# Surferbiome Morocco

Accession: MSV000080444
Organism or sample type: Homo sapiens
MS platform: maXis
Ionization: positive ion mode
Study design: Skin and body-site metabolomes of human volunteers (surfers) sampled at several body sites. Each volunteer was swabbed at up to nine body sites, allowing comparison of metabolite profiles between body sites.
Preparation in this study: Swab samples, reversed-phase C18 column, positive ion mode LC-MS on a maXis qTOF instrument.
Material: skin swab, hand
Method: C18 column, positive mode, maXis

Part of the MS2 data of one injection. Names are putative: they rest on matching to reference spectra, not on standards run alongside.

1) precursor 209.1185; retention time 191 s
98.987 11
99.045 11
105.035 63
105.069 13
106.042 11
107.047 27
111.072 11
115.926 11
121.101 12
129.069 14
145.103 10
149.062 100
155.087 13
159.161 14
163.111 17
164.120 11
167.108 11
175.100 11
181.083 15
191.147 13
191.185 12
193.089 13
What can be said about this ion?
The ion is C12H17O3+.
Ranked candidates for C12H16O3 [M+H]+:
  0.18 2-propan-2-yloxyethyl benzoate, CC(C)OCCOC(=O)c1ccccc1
  0.03 propan-2-yl 3-hydroxy-3-phenylpropanoate, CC(C)OC(=O)CC(O)c1ccccc1
  0.79 none of these
Peaks:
  99.045 C5H7O2+
  105.035 C7H5O+
  105.069 C8H9+
  121.101 C9H13+
  129.069 C10H9+
  145.103 C11H13+
  149.062 C9H9O2+
  155.087 C12H11+
  167.108 C10H15O2+
  193.089 C11H13O3+

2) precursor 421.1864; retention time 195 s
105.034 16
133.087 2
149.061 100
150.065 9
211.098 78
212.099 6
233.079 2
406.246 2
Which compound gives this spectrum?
The ion is C22H29O8+. Likely class: Benzene and substituted derivatives.
Peaks:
  105.034 C7H5O+
  149.061 C9H9O2+
  211.098 C11H15O4+

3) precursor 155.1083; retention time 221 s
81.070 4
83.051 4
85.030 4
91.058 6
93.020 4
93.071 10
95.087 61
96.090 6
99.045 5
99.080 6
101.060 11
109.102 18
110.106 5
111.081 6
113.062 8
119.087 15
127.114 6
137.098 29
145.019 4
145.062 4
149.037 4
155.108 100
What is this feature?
C9H15O2+; most likely C9H14O2 as [M+H]+. No structure assigned.
Ranked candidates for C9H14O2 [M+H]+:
  0.14 5-pent-1-enyloxolan-2-one, CCCC=CC1CCC(=O)O1
  0.04 5-(3-methylbut-1-enyl)oxolan-2-one, CC(C)C=CC1CCC(=O)O1
  0.82 none of these
Peaks:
  81.070 C6H9+
  83.051 C5H7O+
  85.030 C4H5O2+
  93.071 C7H9+
  95.087 C7H11+
  99.045 C5H7O2+
  99.080 C6H11O+
  101.060 C5H9O2+
  109.102 C8H13+
  111.081 C7H11O+
  113.062 C6H9O2+
  119.087 C9H11+
  127.114 C8H15O+
  137.098 C9H13O+
  155.108 C9H15O2+ precursor

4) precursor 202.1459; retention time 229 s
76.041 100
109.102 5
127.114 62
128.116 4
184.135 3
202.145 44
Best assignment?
The ion is C10H20NO3+. Likely class: Carboxylic acids and derivatives.
Peaks:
  76.041 C2H6NO2+
  109.102 C8H13+
  127.114 C8H15O+
  202.145 C10H20NO3+ precursor

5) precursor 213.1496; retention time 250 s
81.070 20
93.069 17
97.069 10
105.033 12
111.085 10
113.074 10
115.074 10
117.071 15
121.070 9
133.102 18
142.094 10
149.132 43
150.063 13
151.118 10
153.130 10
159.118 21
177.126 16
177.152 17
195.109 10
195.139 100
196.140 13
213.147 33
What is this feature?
The ion is C12H21O3+.
Peaks:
  81.070 C6H9+
  93.069 C7H9+
  105.033 C7H5O+
  117.071 C9H9+
  133.102 C10H13+
  149.132 C11H17+
  153.130 C10H17O+
  159.118 C12H15+
  195.139 C12H19O2+

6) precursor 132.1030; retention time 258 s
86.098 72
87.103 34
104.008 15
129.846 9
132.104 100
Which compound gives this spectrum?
C6H14NO2+; most likely C6H13NO2 as [M+H]+. No structure assigned. Likely class: Carboxylic acids and derivatives.
Ranked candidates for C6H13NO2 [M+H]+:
  0.26 Leucine, CC(C)CC(N)C(=O)O
  0.04 Isoleucine, CCC(C)C(N)C(=O)O
  0.70 none of these
Peaks:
  86.098 C5H12N+
  132.104 C6H14NO2+ precursor

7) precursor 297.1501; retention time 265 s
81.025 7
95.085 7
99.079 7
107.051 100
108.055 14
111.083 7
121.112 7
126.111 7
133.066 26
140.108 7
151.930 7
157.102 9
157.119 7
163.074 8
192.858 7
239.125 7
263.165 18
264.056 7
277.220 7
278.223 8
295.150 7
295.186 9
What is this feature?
The ion is C19H21O3+.
Peaks:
  95.085 C7H11+
  107.051 C7H7O+
  133.066 C9H9O+
  157.102 C12H13+

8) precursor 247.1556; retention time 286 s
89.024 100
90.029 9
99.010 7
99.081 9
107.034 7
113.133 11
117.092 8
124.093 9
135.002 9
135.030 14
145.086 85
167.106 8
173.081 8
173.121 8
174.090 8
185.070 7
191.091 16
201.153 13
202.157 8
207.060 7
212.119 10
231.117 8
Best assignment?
C12H23O5+; most likely C12H22O5 as [M+H]+. No structure assigned.
Ranked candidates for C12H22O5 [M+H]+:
  0.19 dibutyl (s)-malate, CCCCOC(=O)CC(O)C(=O)OCCCC
  0.06 butyl 2-(2-butoxy-2-oxoethoxy)acetate, CCCCOC(=O)COCC(=O)OCCCC
  0.75 none of these
Peaks:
  89.024 C3H5O3+
  99.010 C4H3O3+
  99.081 C6H11O+
  107.034 C3H7O4+
  113.133 C8H17+
  117.092 C6H13O2+
  135.030 C4H7O5+
  145.086 C7H13O3+
  173.081 C8H13O4+

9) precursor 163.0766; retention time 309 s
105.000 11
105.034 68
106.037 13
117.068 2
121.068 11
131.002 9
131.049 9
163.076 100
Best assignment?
The ion is C10H11O2+. Possibly formed in the source.
Peaks:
  105.034 C7H5O+
  131.049 C9H7O+
  163.076 C10H11O2+ precursor

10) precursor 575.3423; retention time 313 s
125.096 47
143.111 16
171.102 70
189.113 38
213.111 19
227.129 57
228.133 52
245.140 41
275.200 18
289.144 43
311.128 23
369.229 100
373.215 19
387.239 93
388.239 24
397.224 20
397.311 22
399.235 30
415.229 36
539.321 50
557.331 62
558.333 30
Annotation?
C29H51O11+; most likely C29H50O11 as [M+H]+. No structure assigned. Likely class: Glycerolipids.
Peaks:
  125.096 C8H13O+
  171.102 C9H15O3+
  189.113 C9H17O4+
  227.129 C12H19O4+
  245.140 C12H21O5+
  275.200 C18H27O2+
  289.144 C17H21O4+
  311.128 C19H19O4+
  369.229 C20H33O6+
  387.239 C20H35O7+
  397.224 C21H33O7+
  397.311 C27H41O2+
  539.321 C29H47O9+

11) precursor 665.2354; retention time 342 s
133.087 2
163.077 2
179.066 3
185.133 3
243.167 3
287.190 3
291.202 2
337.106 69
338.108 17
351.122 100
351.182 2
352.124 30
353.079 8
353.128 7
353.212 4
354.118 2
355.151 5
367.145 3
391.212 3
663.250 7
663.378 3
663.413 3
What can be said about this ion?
Not annotated.

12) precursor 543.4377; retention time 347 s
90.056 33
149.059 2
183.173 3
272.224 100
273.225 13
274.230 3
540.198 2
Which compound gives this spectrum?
The ion is C30H59N2O6+. Likely class: Carboxylic acids and derivatives.
Peaks:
  90.056 C3H8NO2+
  272.224 C15H30NO3+

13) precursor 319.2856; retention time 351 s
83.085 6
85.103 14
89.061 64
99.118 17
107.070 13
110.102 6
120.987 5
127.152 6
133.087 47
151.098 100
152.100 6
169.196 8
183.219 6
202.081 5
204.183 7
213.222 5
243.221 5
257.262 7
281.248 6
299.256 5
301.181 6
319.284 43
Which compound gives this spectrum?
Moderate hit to Triethylene Glycol Monododecyl Ether, CCCCCCCCCCCCOCCOCCOCCO; C18H38O4 as [M+H]+. The formula is firmer than the structure. The spectrum does not place double bonds or branches.
Peaks:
  85.103 C6H13+
  99.118 C7H15+
  107.070 C4H11O3+
  151.098 C6H15O4+
  319.284 C18H39O4+ precursor

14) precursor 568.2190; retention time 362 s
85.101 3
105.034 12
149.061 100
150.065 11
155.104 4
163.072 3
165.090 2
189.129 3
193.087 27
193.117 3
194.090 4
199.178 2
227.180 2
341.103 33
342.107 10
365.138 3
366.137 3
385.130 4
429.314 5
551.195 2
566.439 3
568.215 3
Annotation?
C30H34NO10+; most likely C30H30O10 as [M+NH4]+. No structure assigned. Likely class: Benzene and substituted derivatives.
Ranked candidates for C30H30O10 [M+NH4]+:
  0.15 O=C(OCCOCCOC(=O)c1ccccc1C(=O)OCCOCCOC(=O)c1ccccc1)c1ccccc1 (in silico)
  0.06 O=C(OCCOCCOC(=O)c1ccc(C(=O)OCCOCCOC(=O)c2ccccc2)cc1)c1ccccc1 (in silico)
  0.79 none of these
Peaks:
  105.034 C7H5O+
  149.061 C9H9O2+
  193.087 C11H13O3+
  341.103 C19H17O6+

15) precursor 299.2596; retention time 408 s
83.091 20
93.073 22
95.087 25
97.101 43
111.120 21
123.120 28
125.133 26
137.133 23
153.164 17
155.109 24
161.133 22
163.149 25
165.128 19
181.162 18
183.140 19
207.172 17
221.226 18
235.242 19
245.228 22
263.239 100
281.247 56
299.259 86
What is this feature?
The ion is C18H35O3+.
Peaks:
  95.087 C7H11+
  97.101 C7H13+
  125.133 C9H17+
  137.133 C10H17+
  153.164 C11H21+
  155.109 C9H15O2+
  161.133 C12H17+
  163.149 C12H19+
  181.162 C12H21O+
  183.140 C11H19O2+
  221.226 C16H29+
  235.242 C17H31+
  245.228 C18H29+
  263.239 C18H31O+
  281.247 C18H33O2+
  299.259 C18H35O3+ precursor

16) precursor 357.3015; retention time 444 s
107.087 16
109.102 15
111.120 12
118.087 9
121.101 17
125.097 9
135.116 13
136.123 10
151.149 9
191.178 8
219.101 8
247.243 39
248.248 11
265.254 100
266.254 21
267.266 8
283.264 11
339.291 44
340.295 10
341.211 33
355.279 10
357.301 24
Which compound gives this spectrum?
C21H41O4+; most likely C21H40O4 as [M+H]+. No structure assigned. Likely class: Glycerolipids.
Peaks:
  107.087 C8H11+
  109.102 C8H13+
  121.101 C9H13+
  125.097 C8H13O+
  151.149 C11H19+
  247.243 C18H31+
  265.254 C18H33O+
  283.264 C18H35O2+
  339.291 C21H39O3+
  357.301 C21H41O4+ precursor

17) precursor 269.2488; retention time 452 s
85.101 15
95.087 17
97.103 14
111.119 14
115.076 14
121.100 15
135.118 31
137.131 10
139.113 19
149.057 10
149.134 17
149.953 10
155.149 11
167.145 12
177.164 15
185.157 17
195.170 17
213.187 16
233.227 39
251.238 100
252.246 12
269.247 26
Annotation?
The ion is C17H33O2+.
Peaks:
  85.101 C6H13+
  95.087 C7H11+
  97.103 C7H13+
  111.119 C8H15+
  115.076 C6H11O2+
  135.118 C10H15+
  139.113 C9H15O+
  167.145 C11H19O+
  185.157 C11H21O2+
  213.187 C13H25O2+
  233.227 C17H29+
  251.238 C17H31O+
  269.247 C17H33O2+ precursor

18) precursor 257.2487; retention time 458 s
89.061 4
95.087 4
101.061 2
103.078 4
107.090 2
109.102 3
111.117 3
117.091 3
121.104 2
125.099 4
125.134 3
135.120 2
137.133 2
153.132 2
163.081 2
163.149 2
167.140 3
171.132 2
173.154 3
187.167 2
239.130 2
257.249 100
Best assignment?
The ion is C16H33O2+. Likely class: Fatty Acyls.
Peaks:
  95.087 C7H11+
  101.061 C5H9O2+
  103.078 C5H11O2+
  109.102 C8H13+
  111.117 C8H15+
  117.091 C6H13O2+
  121.104 C9H13+
  125.099 C8H13O+
  125.134 C9H17+
  135.120 C10H15+
  137.133 C10H17+
  173.154 C10H21O2+
  257.249 C16H33O2+ precursor
